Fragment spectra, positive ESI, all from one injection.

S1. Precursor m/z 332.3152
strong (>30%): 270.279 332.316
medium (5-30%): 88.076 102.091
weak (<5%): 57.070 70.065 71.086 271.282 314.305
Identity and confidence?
C19H42NO3+; most likely C19H41NO3 as [M+H]+. No structure assigned. Likely class: Organonitrogen compounds. Estimated probability 0.91. RT 3.7 min.
Fragment ions: 332.316 precursor; 314.305 C19H40NO2+ (H2O lost); 270.279 C17H36NO+ (C2H6O2 lost); 102.091 C5H12NO+; 88.076 C4H10NO+; 70.065 C4H8N+; 57.070 C4H9+
Possible structures for C19H41NO3 [M+H]+ (probability): CCCCCCCCCCCCCN(CCO)CCOCCO (in silico), p=20%; something else, p=80%

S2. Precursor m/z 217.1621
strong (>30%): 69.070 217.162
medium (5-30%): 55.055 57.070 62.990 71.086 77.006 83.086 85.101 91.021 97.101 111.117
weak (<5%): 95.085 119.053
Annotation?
C12H25OS+; most likely C12H24OS as [M+H]+. No structure assigned. Estimated probability 0.94. RT 3.6 min.
Fragment ions: 217.162 precursor; 119.053 C5H11OS+ (C7H14 lost); 111.117 C8H15+; 97.101 C7H13+; 95.085 C7H11+; 91.021 C3H7OS+; 85.101 C6H13+; 83.086 C6H11+; 77.006 C2H5OS+; 71.086 C5H11+; 69.070 C5H9+; 62.990 CH3OS+; 57.070 C4H9+; 55.055 C4H7+
Possible structures for C12H24OS [M+H]+ (probability): CCCCCCCCCCCC=S=O (in silico), p=10%; something else, p=90%

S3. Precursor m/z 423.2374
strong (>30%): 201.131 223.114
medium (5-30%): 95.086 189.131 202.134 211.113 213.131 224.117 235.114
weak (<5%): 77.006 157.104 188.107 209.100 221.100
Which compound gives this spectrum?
No annotation. RT 3.0 min.

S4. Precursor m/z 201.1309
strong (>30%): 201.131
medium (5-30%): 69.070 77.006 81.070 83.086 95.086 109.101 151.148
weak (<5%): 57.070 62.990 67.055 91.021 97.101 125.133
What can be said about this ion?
The ion is C11H21OS+. Estimated probability 0.95. RT 3.1 min.
Fragment ions: 201.131 precursor; 151.148 C11H19+ (H2OS lost); 125.133 C9H17+ (C2H4OS lost); 109.101 C8H13+ (C3H8OS lost); 97.101 C7H13+; 95.086 C7H11+; 91.021 C3H7OS+; 83.086 C6H11+; 81.070 C6H9+; 77.006 C2H5OS+; 69.070 C5H9+; 67.055 C5H7+; 62.990 CH3OS+; 57.070 C4H9+

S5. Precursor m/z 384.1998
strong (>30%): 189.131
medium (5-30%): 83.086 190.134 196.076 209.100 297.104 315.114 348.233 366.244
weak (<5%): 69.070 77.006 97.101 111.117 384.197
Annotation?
Unassigned. RT 3.0 min.

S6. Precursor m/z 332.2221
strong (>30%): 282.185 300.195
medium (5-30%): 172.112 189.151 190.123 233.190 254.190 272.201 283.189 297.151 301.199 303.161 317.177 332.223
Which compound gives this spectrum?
The ion is C20H30NO3+. Estimated probability 0.99. RT 2.8 min.
Fragment ions: 332.223 precursor; 300.195 C19H26NO2+ (CH4O lost); 282.185 C19H24NO+ (CH6O2 lost); 272.201 C18H26NO+ (C2H4O2 lost); 254.190 C18H24N+ (C2H6O3 lost); 233.190 C16H25O+ (C4H5NO2 lost); 190.123 C12H16NO+; 172.112 C12H14N+

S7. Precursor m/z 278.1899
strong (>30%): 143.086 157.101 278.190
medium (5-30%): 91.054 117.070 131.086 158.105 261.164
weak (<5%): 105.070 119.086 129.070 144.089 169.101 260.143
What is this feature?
Level 4: C20H24N+. RT 2.9 min.
Fragment ions: 278.190 precursor; 261.164 C20H21+ (NH3 lost); 157.101 C12H13+; 143.086 C11H11+; 131.086 C10H11+; 117.070 C9H9+; 105.070 C8H9+; 91.054 C7H7+

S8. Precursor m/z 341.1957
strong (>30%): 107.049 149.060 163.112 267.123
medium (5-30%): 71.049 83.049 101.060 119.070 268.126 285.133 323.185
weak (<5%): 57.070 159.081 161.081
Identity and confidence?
The ion is C18H29O6+. Likely class: Benzene and substituted derivatives. Estimated probability 1.00. RT 3.7 min.
Fragment ions: 323.185 C18H27O5+ (H2O lost); 285.133 C14H21O6+ (C4H8 lost); 267.123 C14H19O5+ (C4H10O lost); 163.112 C11H15O+; 161.081 C7H13O4+; 149.060 C9H9O2+; 119.070 C5H11O3+; 107.049 C7H7O+; 101.060 C5H9O2+; 83.049 C5H7O+; 71.049 C4H7O+

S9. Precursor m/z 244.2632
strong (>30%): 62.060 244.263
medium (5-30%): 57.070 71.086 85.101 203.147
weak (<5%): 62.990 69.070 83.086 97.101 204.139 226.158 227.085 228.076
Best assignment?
C15H34NO+; most likely C15H33NO as [M+H]+. No structure assigned. Estimated probability 0.97. RT 3.5 min.
Fragment ions: 244.263 precursor; 85.101 C6H13+; 83.086 C6H11+; 71.086 C5H11+; 62.060 C2H8NO+; 57.070 C4H9+
Possible structures for C15H33NO [M+H]+ (probability): 2-(tridecan-2-ylamino)ethanol, CCCCCCCCCCCC(C)NCCO, p=15%; something else, p=85%

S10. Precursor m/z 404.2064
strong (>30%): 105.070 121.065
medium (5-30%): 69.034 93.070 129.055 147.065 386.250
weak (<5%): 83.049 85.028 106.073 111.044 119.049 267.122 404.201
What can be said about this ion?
C22H30NO6+; most likely C22H26O6 as [M+NH4]+. No structure assigned. Estimated probability 0.98. RT 3.5 min.
Fragment ions: 147.065 C6H11O4+; 129.055 C6H9O3+; 121.065 C8H9O+; 119.049 C8H7O+; 105.070 C8H9+; 93.070 C7H9+; 69.034 C4H5O+
Possible structures for C22H26O6 [M+NH4]+ (probability): Cc1ccc(C2OC3COC(c4ccc(C)cc4)OC3C(C(O)CO)O2)cc1, p=47%; Cc1ccc(C2OCC(C(O)C(O)C3COC(c4ccc(C)cc4)O3)O2)cc1, p=9%; Cc1ccccc1C1OC2COC(c3ccccc3C)OC2C(C(O)CO)O1, p=4%; Cc1ccc(C2OCC(C3OC(c4ccc(C)cc4)OC3C(O)CO)O2)cc1, p=3%; something else, p=37%

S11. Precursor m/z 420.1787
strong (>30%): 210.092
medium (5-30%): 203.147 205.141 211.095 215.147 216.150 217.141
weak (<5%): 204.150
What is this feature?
No confident match or formula. RT 3.3 min.

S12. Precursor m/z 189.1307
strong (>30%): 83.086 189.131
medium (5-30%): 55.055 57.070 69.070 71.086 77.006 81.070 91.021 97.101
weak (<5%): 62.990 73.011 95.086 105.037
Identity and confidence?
C10H21OS+; most likely C10H20OS as [M+H]+. No structure assigned. Estimated probability 0.91. RT 2.8 min.
Fragment ions: 189.131 precursor; 105.037 C4H9OS+ (C6H12 lost); 97.101 C7H13+ (C3H8OS lost); 95.086 C7H11+ (C3H10OS lost); 91.021 C3H7OS+ (C7H14 lost); 83.086 C6H11+; 81.070 C6H9+; 77.006 C2H5OS+; 73.011 C3H5S+; 71.086 C5H11+; 69.070 C5H9+; 62.990 CH3OS+; 57.070 C4H9+; 55.055 C4H7+

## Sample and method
Source given for the study: environmental samples
Instrument: Q Exactive
Preparation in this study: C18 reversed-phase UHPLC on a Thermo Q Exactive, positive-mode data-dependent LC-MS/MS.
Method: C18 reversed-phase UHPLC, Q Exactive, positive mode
Title: EMP 500 Metabolomics
